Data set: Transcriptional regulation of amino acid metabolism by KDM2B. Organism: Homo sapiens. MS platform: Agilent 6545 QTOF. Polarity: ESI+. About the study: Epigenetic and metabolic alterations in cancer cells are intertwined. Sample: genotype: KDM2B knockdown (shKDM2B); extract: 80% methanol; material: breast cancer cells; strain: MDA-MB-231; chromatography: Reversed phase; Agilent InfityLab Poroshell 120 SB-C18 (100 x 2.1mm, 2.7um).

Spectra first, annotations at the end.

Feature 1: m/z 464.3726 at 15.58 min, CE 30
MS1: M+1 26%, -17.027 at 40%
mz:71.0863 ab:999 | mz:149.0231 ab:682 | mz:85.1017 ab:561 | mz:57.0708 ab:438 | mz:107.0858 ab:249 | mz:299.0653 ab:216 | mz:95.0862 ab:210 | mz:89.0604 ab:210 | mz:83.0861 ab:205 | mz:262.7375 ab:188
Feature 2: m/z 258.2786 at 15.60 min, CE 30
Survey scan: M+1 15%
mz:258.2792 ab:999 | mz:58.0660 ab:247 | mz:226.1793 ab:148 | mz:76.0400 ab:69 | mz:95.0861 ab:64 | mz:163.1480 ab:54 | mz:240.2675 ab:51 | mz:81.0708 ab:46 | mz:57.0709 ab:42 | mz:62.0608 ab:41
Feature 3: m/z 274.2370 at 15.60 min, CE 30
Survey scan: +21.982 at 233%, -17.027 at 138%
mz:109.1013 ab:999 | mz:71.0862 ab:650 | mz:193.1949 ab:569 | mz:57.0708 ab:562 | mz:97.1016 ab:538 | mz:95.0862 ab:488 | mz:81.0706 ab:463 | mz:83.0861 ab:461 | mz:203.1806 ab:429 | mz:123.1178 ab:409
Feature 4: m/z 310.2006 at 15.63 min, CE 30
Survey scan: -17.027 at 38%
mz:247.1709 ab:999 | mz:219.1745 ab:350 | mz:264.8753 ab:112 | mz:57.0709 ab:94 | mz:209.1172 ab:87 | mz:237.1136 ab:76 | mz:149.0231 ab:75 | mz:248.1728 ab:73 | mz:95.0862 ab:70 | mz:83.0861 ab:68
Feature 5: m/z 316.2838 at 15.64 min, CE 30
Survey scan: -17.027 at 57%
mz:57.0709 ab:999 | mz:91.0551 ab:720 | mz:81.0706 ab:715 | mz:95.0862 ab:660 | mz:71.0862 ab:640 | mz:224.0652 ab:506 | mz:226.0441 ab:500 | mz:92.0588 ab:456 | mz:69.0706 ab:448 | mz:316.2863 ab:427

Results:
1 (464.3726): Ion formula C28H50NO4+; adduct and structure open.
Peak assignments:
  57.0708: C4H9+
  71.0863: C5H11+
  83.0861: C6H11+
  85.1017: C6H13+
  95.0862: C7H11+
  107.0858: C8H11+
  149.0231: C8H5O3+
2 (258.2786): Ion formula C16H36NO+; adduct and structure open.
Peak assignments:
  57.0709: C4H9+
  58.0660: C3H8N+
  62.0608: C2H8NO+
  81.0708: C6H9+
  95.0861: C7H11+
  258.2792: C16H36NO+ (precursor)
3 (274.2370): Ion formula C15H32NO3+; adduct and structure open.
Peak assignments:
  57.0708: C4H9+
  71.0862: C5H11+
  81.0706: C6H9+
  83.0861: C6H11+
  95.0862: C7H11+
  97.1016: C7H13+
  109.1013: C8H13+
  123.1178: C9H15+
  193.1949: C14H25+
  203.1806: C15H23+
4 (310.2006): C17H28NO4+; most likely C17H24O4 as [M+NH4]+. No structure assigned.
Peak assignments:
  57.0709: C4H9+
  83.0861: C6H11+
  95.0862: C7H11+
  149.0231: C8H5O3+
  209.1172: C12H17O3+
  219.1745: C15H23O+
  237.1136: C13H17O4+
  247.1709: C16H23O2+
5 (316.2838): Ion formula C18H38NO3+; adduct and structure open.
Peak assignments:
  57.0709: C4H9+
  69.0706: C5H9+
  71.0862: C5H11+
  81.0706: C6H9+
  91.0551: C7H7+
  95.0862: C7H11+
  316.2863: C18H38NO3+ (precursor)
